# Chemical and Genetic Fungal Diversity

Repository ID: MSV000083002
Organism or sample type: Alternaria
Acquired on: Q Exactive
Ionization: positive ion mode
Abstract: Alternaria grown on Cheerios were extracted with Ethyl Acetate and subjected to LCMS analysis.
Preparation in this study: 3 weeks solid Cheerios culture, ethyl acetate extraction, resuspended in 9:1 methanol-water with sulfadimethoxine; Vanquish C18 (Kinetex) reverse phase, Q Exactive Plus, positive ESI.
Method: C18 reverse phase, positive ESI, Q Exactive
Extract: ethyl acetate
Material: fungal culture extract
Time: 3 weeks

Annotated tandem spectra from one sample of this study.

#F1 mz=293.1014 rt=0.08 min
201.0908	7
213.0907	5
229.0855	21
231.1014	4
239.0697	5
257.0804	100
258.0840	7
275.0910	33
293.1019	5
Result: Neutral formula C15H16O6 ([M+H]+); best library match Altenuene, SMILES C12=CC(O)C(O)CC1(C)OC(=O)c1c(O)cc(OC)cc12. A positional isomer or stereoisomer could give the same spectrum. (Benzopyrans).
Fragment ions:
- m/z 293.1019 precursor
- m/z 275.0910 C15H15O5+ (loss of H2O)
- m/z 257.0804 C15H13O4+ (loss of 2 H2O)
- m/z 239.0697 C15H11O3+ (loss of 3 H2O)
- m/z 231.1014 C14H15O3+ (loss of CH2O3)
- m/z 229.0855 C14H13O3+ (loss of CH2O2 + H2O)
- m/z 213.0907 C14H13O2+ (loss of CH4O4)
- m/z 201.0908 C13H13O2+ (loss of C2H4O4)

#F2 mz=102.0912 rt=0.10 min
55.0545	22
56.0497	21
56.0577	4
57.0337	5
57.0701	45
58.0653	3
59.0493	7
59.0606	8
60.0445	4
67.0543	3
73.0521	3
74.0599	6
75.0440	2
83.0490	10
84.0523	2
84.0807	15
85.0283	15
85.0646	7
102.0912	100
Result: Composition C5H12NO+; not identified further.
Fragment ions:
- m/z 102.0912 precursor
- m/z 85.0646 C5H9O+ (loss of NH3)
- m/z 84.0807 C5H10N+ (loss of H2O)
- m/z 74.0599 C3H8NO+ (loss of C2H4)
- m/z 67.0543 C5H7+ (loss of H2O + NH3)
- m/z 60.0445 C2H6NO+ (loss of C3H6)
- m/z 59.0493 C3H7O+ (loss of C2H5N)
- m/z 58.0653 C3H8N+ (loss of C2H4O)
- m/z 57.0701 C4H9+ (loss of CH3NO)
- m/z 57.0337 C3H5O+ (loss of C2H7N)
- m/z 56.0497 C3H6N+ (loss of C2H6O)
- m/z 55.0545 C4H7+ (loss of CH5NO)

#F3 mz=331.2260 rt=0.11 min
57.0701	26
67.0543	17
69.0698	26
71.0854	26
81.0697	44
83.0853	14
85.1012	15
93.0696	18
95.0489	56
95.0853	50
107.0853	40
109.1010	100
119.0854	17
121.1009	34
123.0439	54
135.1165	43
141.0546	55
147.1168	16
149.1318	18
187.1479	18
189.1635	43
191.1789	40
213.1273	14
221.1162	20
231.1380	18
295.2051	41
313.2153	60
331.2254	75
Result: Composition C21H31O3+; not identified further. Likely class: Prenol lipids.
Fragment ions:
- m/z 331.2254 precursor
- m/z 313.2153 C21H29O2+ (loss of H2O)
- m/z 295.2051 C21H27O+ (loss of 2 H2O)
- m/z 231.1380 C15H19O2+ (loss of C6H12O)
- m/z 221.1162 C13H17O3+ (loss of C8H14)
- m/z 213.1273 C15H17O+ (loss of C6H14O2)
- m/z 191.1789 C14H23+ (loss of C7H8O3)
- m/z 189.1635 C14H21+ (loss of C7H10O3)
- m/z 187.1479 C14H19+ (loss of C7H12O3)
- m/z 149.1318 C11H17+ (loss of C10H14O3)
- m/z 147.1168 C11H15+ (loss of C10H16O3)
- m/z 141.0546 C7H9O3+ (loss of C14H22)
- m/z 135.1165 C10H15+ (loss of C11H16O3)
- m/z 123.0439 C7H7O2+
- m/z 119.0854 C9H11+
- m/z 109.1010 C8H13+
- m/z 107.0853 C8H11+
- m/z 95.0853 C7H11+
- m/z 95.0489 C6H7O+
- m/z 93.0696 C7H9+
- m/z 85.1012 C6H13+
- m/z 83.0853 C6H11+
- m/z 81.0697 C6H9+
- m/z 71.0854 C5H11+
- m/z 69.0698 C5H9+
- m/z 67.0543 C5H7+
- m/z 57.0701 C4H9+

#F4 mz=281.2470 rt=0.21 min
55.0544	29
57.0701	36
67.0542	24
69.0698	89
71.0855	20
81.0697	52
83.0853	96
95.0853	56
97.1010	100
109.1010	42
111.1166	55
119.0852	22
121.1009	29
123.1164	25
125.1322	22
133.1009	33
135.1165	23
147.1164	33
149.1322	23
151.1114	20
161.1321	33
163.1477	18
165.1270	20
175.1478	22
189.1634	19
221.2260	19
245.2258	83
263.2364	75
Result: Composition C18H33O2+; not identified further. Likely class: Fatty Acyls.
Fragment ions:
- m/z 263.2364 C18H31O+ (loss of H2O)
- m/z 245.2258 C18H29+ (loss of 2 H2O)
- m/z 221.2260 C16H29+ (loss of C2H4O2)
- m/z 165.1270 C11H17O+ (loss of C7H16O)
- m/z 163.1477 C12H19+ (loss of C6H14O2)
- m/z 151.1114 C10H15O+ (loss of C8H18O)
- m/z 149.1322 C11H17+ (loss of C7H16O2)
- m/z 147.1164 C11H15+ (loss of C7H18O2)
- m/z 135.1165 C10H15+ (loss of C8H18O2)
- m/z 133.1009 C10H13+ (loss of C8H20O2)
- m/z 125.1322 C9H17+ (loss of C9H16O2)
- m/z 123.1164 C9H15+ (loss of C9H18O2)
- m/z 119.0852 C9H11+ (loss of C9H22O2)
- m/z 111.1166 C8H15+ (loss of C10H18O2)
- m/z 109.1010 C8H13+ (loss of C10H20O2)
- m/z 97.1010 C7H13+ (loss of C11H20O2)
- m/z 95.0853 C7H11+ (loss of C11H22O2)
- m/z 83.0853 C6H11+ (loss of C12H22O2)
- m/z 81.0697 C6H9+
- m/z 71.0855 C5H11+
- m/z 69.0698 C5H9+
- m/z 67.0542 C5H7+
- m/z 57.0701 C4H9+
- m/z 55.0544 C4H7+

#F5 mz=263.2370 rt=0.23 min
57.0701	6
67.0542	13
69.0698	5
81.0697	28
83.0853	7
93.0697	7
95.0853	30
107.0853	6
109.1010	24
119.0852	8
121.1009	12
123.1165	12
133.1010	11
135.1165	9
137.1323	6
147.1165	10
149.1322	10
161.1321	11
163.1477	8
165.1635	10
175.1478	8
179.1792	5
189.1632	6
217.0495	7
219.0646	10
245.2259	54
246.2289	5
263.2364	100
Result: Composition C18H31O+; not identified further. Likely class: Fatty Acyls.
Fragment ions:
- m/z 263.2364 precursor
- m/z 245.2259 C18H29+ (loss of H2O)
- m/z 189.1632 C14H21+ (loss of C4H10O)
- m/z 179.1792 C13H23+ (loss of C5H8O)
- m/z 175.1478 C13H19+ (loss of C5H12O)
- m/z 165.1635 C12H21+ (loss of C6H10O)
- m/z 163.1477 C12H19+ (loss of C6H12O)
- m/z 161.1321 C12H17+ (loss of C6H14O)
- m/z 149.1322 C11H17+ (loss of C7H14O)
- m/z 147.1165 C11H15+ (loss of C7H16O)
- m/z 137.1323 C10H17+ (loss of C8H14O)
- m/z 135.1165 C10H15+ (loss of C8H16O)
- m/z 133.1010 C10H13+ (loss of C8H18O)
- m/z 123.1165 C9H15+ (loss of C9H16O)
- m/z 119.0852 C9H11+ (loss of C9H20O)
- m/z 109.1010 C8H13+ (loss of C10H18O)
- m/z 107.0853 C8H11+ (loss of C10H20O)
- m/z 95.0853 C7H11+ (loss of C11H20O)
- m/z 93.0697 C7H9+ (loss of C11H22O)
- m/z 83.0853 C6H11+ (loss of C12H20O)
- m/z 81.0697 C6H9+ (loss of C12H22O)
- m/z 69.0698 C5H9+ (loss of C13H22O)
- m/z 67.0542 C5H7+ (loss of C13H24O)
- m/z 57.0701 C4H9+

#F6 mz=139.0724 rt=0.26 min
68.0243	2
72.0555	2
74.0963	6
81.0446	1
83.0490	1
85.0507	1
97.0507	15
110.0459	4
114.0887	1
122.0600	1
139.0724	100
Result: Composition C4H7N6+; not identified further. Possibly formed in the source.

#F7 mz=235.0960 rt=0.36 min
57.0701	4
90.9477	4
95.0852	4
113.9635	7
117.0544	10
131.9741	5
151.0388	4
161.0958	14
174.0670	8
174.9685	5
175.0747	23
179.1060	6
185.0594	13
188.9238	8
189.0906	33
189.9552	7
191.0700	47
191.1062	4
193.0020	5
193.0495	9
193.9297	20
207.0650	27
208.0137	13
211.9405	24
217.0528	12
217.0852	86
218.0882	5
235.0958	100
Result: Composition C13H15O4+; not identified further.
Fragment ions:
- m/z 235.0958 precursor
- m/z 217.0852 C13H13O3+ (loss of H2O)
- m/z 207.0650 C11H11O4+ (loss of C2H4)
- m/z 193.0495 C10H9O4+ (loss of C3H6)
- m/z 191.1062 C12H15O2+ (loss of CO2)
- m/z 191.0700 C11H11O3+ (loss of C2H4O)
- m/z 189.0906 C12H13O2+ (loss of CH2O2)
- m/z 185.0594 C12H9O2+ (loss of CH6O2)
- m/z 179.1060 C11H15O2+ (loss of C2O2)
- m/z 175.0747 C11H11O2+ (loss of C2H4O2)
- m/z 161.0958 C11H13O+ (loss of C2H2O3)
- m/z 151.0388 C8H7O3+ (loss of C5H8O)
- m/z 117.0544 C5H9O3+ (loss of C8H6O)
- m/z 95.0852 C7H11+ (loss of C6H4O4)
- m/z 57.0701 C4H9+ (loss of C9H6O4)

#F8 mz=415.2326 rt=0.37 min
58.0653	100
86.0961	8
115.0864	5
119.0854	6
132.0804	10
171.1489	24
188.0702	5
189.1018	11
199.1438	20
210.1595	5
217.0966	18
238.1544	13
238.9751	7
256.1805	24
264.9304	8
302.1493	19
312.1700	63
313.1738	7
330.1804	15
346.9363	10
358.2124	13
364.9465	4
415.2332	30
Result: Formula C22H30N4O4, ion [M+H]+. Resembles Tentoxin (c1(C=C2C(=O)NCC(=O)N(C)C(C)C(=O)NC(CC(C)C)C(=O)N2C)ccccc1) but not peak for peak; possibly an isomer. Compound class: Carboxylic acids and derivatives.
Fragment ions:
- m/z 415.2332 precursor
- m/z 358.2124 C20H28N3O3+ (loss of C2H3NO)
- m/z 330.1804 C18H24N3O3+ (loss of C4H7NO)
- m/z 312.1700 C18H22N3O2+ (loss of C4H9NO2)
- m/z 302.1493 C16H20N3O3+ (loss of C6H11NO)
- m/z 256.1805 C16H22N3+ (loss of C6H9NO4)
- m/z 238.1544 C12H20N3O2+ (loss of C10H11NO2)
- m/z 217.0966 C12H13N2O2+ (loss of C10H18N2O2)
- m/z 210.1595 C11H20N3O+
- m/z 199.1438 C10H19N2O2+
- m/z 189.1018 C11H13N2O+
- m/z 188.0702 C11H10NO2+
- m/z 171.1489 C9H19N2O+
- m/z 132.0804 C9H10N+
- m/z 115.0864 C5H11N2O+
- m/z 86.0961 C5H12N+
- m/z 58.0653 C3H8N+

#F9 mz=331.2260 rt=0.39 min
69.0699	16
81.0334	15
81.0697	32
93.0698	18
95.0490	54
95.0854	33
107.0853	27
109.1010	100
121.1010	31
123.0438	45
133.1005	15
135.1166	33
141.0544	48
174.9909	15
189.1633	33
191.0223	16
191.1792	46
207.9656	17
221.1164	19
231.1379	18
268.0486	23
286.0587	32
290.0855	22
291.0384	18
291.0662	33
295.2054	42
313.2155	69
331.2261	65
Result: Composition C21H31O3+; not identified further. Likely class: Prenol lipids.
Fragment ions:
- m/z 331.2261 precursor
- m/z 313.2155 C21H29O2+ (loss of H2O)
- m/z 295.2054 C21H27O+ (loss of 2 H2O)
- m/z 231.1379 C15H19O2+ (loss of C6H12O)
- m/z 221.1164 C13H17O3+ (loss of C8H14)
- m/z 191.1792 C14H23+ (loss of C7H8O3)
- m/z 189.1633 C14H21+ (loss of C7H10O3)
- m/z 141.0544 C7H9O3+ (loss of C14H22)
- m/z 135.1166 C10H15+ (loss of C11H16O3)
- m/z 133.1005 C10H13+ (loss of C11H18O3)
- m/z 123.0438 C7H7O2+
- m/z 109.1010 C8H13+
- m/z 107.0853 C8H11+
- m/z 95.0854 C7H11+
- m/z 95.0490 C6H7O+
- m/z 93.0698 C7H9+
- m/z 81.0697 C6H9+
- m/z 81.0334 C5H5O+
- m/z 69.0699 C5H9+

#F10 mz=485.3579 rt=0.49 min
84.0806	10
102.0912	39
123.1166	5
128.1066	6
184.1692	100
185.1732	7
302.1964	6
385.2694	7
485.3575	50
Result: Ion C26H49N2O6+, likely [M+H]+ of C26H48N2O6; structure open. Likely class: Piperidines.
Structure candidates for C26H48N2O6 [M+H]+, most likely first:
- CC1(C)CC(OC(=O)CCC(=O)OC2CC(C)(C)N(CCO)C(C)(C)C2)CC(C)(C)N1CCO (0.49)
- CCON1C(C)(C)CC(OC(=O)CCC(=O)OC2CC(C)(C)N(OCC)C(C)(C)C2)CC1(C)C (0.05)
- something else (0.46)
Fragment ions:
- m/z 485.3575 precursor
- m/z 385.2694 C20H37N2O5+ (loss of C6H12O)
- m/z 302.1964 C15H28NO5+ (loss of C11H21NO)
- m/z 184.1692 C11H22NO+
- m/z 128.1066 C7H14NO+
- m/z 123.1166 C9H15+
- m/z 102.0912 C5H12NO+
- m/z 84.0806 C5H10N+

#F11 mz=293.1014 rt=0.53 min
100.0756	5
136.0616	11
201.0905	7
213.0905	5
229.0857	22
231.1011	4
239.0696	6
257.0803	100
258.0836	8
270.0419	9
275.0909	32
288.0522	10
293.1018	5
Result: Tentative: Altenuene (C15H16O6, [M+H]+), COc1cc(O)c2c(c1)C1=CC(O)C(O)CC1(C)OC2=O, or a close isomer. (Organoheterocyclic compounds > Benzopyrans).
Fragment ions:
- m/z 293.1018 precursor
- m/z 275.0909 C15H15O5+ (loss of H2O)
- m/z 257.0803 C15H13O4+ (loss of 2 H2O)
- m/z 239.0696 C15H11O3+ (loss of 3 H2O)
- m/z 231.1011 C14H15O3+ (loss of CH2O3)
- m/z 229.0857 C14H13O3+ (loss of CH2O2 + H2O)
- m/z 213.0905 C14H13O2+ (loss of CH4O4)
- m/z 201.0905 C13H13O2+ (loss of C2H4O4)

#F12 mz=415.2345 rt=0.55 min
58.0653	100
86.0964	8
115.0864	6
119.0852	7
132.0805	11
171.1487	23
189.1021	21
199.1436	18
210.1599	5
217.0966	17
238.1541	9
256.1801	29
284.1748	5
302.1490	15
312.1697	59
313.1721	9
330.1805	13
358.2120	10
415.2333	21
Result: Neutral formula C22H30N4O4 ([M+H]+); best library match Tentoxin, SMILES N1(C)C(=O)C(CC(C)C)NC(=O)C(C)N(C)C(=O)CNC(=O)C1=Cc1ccccc1. Stereochemistry is not determined. (Organic acids and derivatives / Carboxylic acids and derivatives).
Fragment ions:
- m/z 415.2333 precursor
- m/z 358.2120 C20H28N3O3+ (loss of C2H3NO)
- m/z 330.1805 C18H24N3O3+ (loss of C4H7NO)
- m/z 312.1697 C18H22N3O2+ (loss of C4H9NO2)
- m/z 302.1490 C16H20N3O3+ (loss of C6H11NO)
- m/z 284.1748 C17H22N3O+ (loss of C5H9NO3)
- m/z 256.1801 C16H22N3+ (loss of C6H9NO4)
- m/z 238.1541 C12H20N3O2+ (loss of C10H11NO2)
- m/z 217.0966 C12H13N2O2+ (loss of C10H18N2O2)
- m/z 210.1599 C11H20N3O+
- m/z 199.1436 C10H19N2O2+
- m/z 189.1021 C11H13N2O+
- m/z 171.1487 C9H19N2O+
- m/z 132.0805 C9H10N+
- m/z 115.0864 C5H11N2O+
- m/z 86.0964 C5H12N+
- m/z 58.0653 C3H8N+

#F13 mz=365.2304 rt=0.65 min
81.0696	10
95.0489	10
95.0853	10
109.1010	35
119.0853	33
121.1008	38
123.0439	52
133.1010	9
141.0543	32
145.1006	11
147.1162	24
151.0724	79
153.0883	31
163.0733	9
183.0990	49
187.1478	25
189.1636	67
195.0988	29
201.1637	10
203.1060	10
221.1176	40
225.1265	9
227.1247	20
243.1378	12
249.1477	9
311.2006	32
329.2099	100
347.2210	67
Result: Ion C21H33O5+, likely [M+H]+ of C21H32O5; structure open.
Fragment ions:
- m/z 347.2210 C21H31O4+ (loss of H2O)
- m/z 329.2099 C21H29O3+ (loss of 2 H2O)
- m/z 311.2006 C21H27O2+ (loss of 3 H2O)
- m/z 249.1477 C15H21O3+ (loss of C6H12O2)
- m/z 221.1176 C13H17O3+ (loss of C8H16O2)
- m/z 203.1060 C13H15O2+ (loss of C8H18O3)
- m/z 201.1637 C15H21+ (loss of C6H12O5)
- m/z 189.1636 C14H21+ (loss of C7H12O5)
- m/z 187.1478 C14H19+ (loss of C7H14O5)
- m/z 147.1162 C11H15+
- m/z 145.1006 C11H13+
- m/z 141.0543 C7H9O3+
- m/z 133.1010 C10H13+
- m/z 123.0439 C7H7O2+
- m/z 119.0853 C9H11+
- m/z 109.1010 C8H13+
- m/z 95.0853 C7H11+
- m/z 95.0489 C6H7O+
- m/z 81.0696 C6H9+

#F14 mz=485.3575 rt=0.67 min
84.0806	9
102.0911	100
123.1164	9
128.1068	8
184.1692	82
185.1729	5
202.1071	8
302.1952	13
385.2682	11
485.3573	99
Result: Ion C26H49N2O6+, likely [M+H]+ of C26H48N2O6; structure open. Likely class: Piperidines.
Structure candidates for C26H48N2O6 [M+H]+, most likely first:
- CC1(C)CC(OC(=O)CCC(=O)OC2CC(C)(C)N(CCO)C(C)(C)C2)CC(C)(C)N1CCO (0.49)
- CCON1C(C)(C)CC(OC(=O)CCC(=O)OC2CC(C)(C)N(OCC)C(C)(C)C2)CC1(C)C (0.05)
- something else (0.46)
Fragment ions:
- m/z 485.3573 precursor
- m/z 385.2682 C20H37N2O5+ (loss of C6H12O)
- m/z 302.1952 C15H28NO5+ (loss of C11H21NO)
- m/z 202.1071 C9H16NO4+
- m/z 184.1692 C11H22NO+
- m/z 128.1068 C7H14NO+
- m/z 123.1164 C9H15+
- m/z 102.0911 C5H12NO+
- m/z 84.0806 C5H10N+

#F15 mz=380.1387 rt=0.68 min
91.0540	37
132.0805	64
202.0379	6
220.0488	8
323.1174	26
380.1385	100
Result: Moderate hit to Benzomalvin B, CN1C(=O)c2ccccc2-n2c(nc3ccccc3c2=O)C1=Cc1ccccc1; C24H17N3O2 as [M+H]+. The formula is firmer than the structure. Belongs to Pyrimidodiazepines.
Fragment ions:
- m/z 380.1385 precursor
- m/z 323.1174 C22H15N2O+ (loss of C2H3NO)
- m/z 132.0805 C9H10N+
- m/z 91.0540 C7H7+

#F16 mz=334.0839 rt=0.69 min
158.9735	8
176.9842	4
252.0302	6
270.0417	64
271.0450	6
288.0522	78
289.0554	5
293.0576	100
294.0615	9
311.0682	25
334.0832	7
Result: Unassigned.

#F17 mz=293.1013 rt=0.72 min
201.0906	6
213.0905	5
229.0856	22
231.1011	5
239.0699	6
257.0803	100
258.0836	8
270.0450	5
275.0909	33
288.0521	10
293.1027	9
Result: Formula C15H16O6, ion [M+H]+. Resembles Altenuene (COc1cc(O)c2c(c1)C1=CC(O)C(O)CC1(C)OC2=O) but not peak for peak; possibly an isomer. Compound class: Organoheterocyclic compounds > Benzopyrans.
Fragment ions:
- m/z 293.1027 precursor
- m/z 275.0909 C15H15O5+ (loss of H2O)
- m/z 257.0803 C15H13O4+ (loss of 2 H2O)
- m/z 239.0699 C15H11O3+ (loss of 3 H2O)
- m/z 231.1011 C14H15O3+ (loss of CH2O3)
- m/z 229.0856 C14H13O3+ (loss of CH2O2 + H2O)
- m/z 213.0905 C14H13O2+ (loss of CH4O4)
- m/z 201.0906 C13H13O2+ (loss of C2H4O4)

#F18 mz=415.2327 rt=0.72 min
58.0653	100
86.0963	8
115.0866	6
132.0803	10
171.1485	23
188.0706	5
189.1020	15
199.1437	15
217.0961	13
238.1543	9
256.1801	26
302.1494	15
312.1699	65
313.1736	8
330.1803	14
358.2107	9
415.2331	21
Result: [M+H]+ of Tentoxin (C22H30N4O4); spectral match. CC(C)CC1NC(=O)C(C)N(C)C(=O)CNC(=O)C(=Cc2ccccc2)N(C)C1=O A positional isomer or stereoisomer could give the same spectrum. Compound class: Organic acids and derivatives > Carboxylic acids and derivatives.
Fragment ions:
- m/z 415.2331 precursor
- m/z 358.2107 C20H28N3O3+ (loss of C2H3NO)
- m/z 330.1803 C18H24N3O3+ (loss of C4H7NO)
- m/z 312.1699 C18H22N3O2+ (loss of C4H9NO2)
- m/z 302.1494 C16H20N3O3+ (loss of C6H11NO)
- m/z 256.1801 C16H22N3+ (loss of C6H9NO4)
- m/z 238.1543 C12H20N3O2+ (loss of C10H11NO2)
- m/z 217.0961 C12H13N2O2+ (loss of C10H18N2O2)
- m/z 199.1437 C10H19N2O2+
- m/z 189.1020 C11H13N2O+
- m/z 188.0706 C11H10NO2+
- m/z 171.1485 C9H19N2O+
- m/z 132.0803 C9H10N+
- m/z 115.0866 C5H11N2O+
- m/z 86.0963 C5H12N+
- m/z 58.0653 C3H8N+

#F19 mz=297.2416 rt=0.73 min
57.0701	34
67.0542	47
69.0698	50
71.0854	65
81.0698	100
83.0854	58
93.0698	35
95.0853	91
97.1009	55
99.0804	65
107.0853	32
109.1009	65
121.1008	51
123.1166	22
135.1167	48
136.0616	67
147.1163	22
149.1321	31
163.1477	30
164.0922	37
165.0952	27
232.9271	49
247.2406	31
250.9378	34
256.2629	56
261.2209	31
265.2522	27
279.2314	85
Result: Composition C18H33O3+; not identified further.
Fragment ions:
- m/z 279.2314 C18H31O2+ (loss of H2O)
- m/z 261.2209 C18H29O+ (loss of 2 H2O)
- m/z 163.1477 C12H19+ (loss of C6H14O3)
- m/z 149.1321 C11H17+ (loss of C7H16O3)
- m/z 147.1163 C11H15+ (loss of C7H18O3)
- m/z 135.1167 C10H15+ (loss of C8H18O3)
- m/z 123.1166 C9H15+ (loss of C9H18O3)
- m/z 109.1009 C8H13+ (loss of C10H20O3)
- m/z 107.0853 C8H11+ (loss of C10H22O3)
- m/z 99.0804 C6H11O+ (loss of C12H22O2)
- m/z 97.1009 C7H13+
- m/z 95.0853 C7H11+
- m/z 93.0698 C7H9+
- m/z 83.0854 C6H11+
- m/z 81.0698 C6H9+
- m/z 71.0854 C5H11+
- m/z 69.0698 C5H9+
- m/z 67.0542 C5H7+
- m/z 57.0701 C4H9+

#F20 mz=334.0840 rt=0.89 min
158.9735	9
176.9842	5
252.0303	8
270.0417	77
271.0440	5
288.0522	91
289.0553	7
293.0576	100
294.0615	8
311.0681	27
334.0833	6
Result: Unknown.

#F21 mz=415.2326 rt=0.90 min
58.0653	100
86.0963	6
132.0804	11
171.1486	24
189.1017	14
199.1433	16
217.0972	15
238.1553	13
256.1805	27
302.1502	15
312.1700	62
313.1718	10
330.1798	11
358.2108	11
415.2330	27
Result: Neutral formula C22H30N4O4 ([M+H]+); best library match Tentoxin, SMILES CC(C)CC1NC(=O)C(C)N(C)C(=O)CNC(=O)C(=Cc2ccccc2)N(C)C1=O. Regioisomers cannot be ruled out by MS2. Class: Carboxylic acids and derivatives.
Fragment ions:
- m/z 415.2330 precursor
- m/z 358.2108 C20H28N3O3+ (loss of C2H3NO)
- m/z 330.1798 C18H24N3O3+ (loss of C4H7NO)
- m/z 312.1700 C18H22N3O2+ (loss of C4H9NO2)
- m/z 302.1502 C16H20N3O3+ (loss of C6H11NO)
- m/z 256.1805 C16H22N3+ (loss of C6H9NO4)
- m/z 238.1553 C12H20N3O2+ (loss of C10H11NO2)
- m/z 217.0972 C12H13N2O2+ (loss of C10H18N2O2)
- m/z 199.1433 C10H19N2O2+
- m/z 189.1017 C11H13N2O+
- m/z 171.1486 C9H19N2O+
- m/z 132.0804 C9H10N+
- m/z 86.0963 C5H12N+
- m/z 58.0653 C3H8N+

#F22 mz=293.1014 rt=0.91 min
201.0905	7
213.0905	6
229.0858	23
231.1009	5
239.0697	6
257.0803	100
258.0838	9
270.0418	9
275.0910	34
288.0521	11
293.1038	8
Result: [M+H]+ of C15H16O6. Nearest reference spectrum Altenuene, COc1cc(O)c2c(c1)C1=CC(O)C(O)CC1(C)OC2=O; the fit is partial, so an isomer is as likely. Class: Benzopyrans.
Fragment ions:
- m/z 293.1038 precursor
- m/z 275.0910 C15H15O5+ (loss of H2O)
- m/z 257.0803 C15H13O4+ (loss of 2 H2O)
- m/z 239.0697 C15H11O3+ (loss of 3 H2O)
- m/z 231.1009 C14H15O3+ (loss of CH2O3)
- m/z 229.0858 C14H13O3+ (loss of CH2O2 + H2O)
- m/z 213.0905 C14H13O2+ (loss of CH4O4)
- m/z 201.0905 C13H13O2+ (loss of C2H4O4)
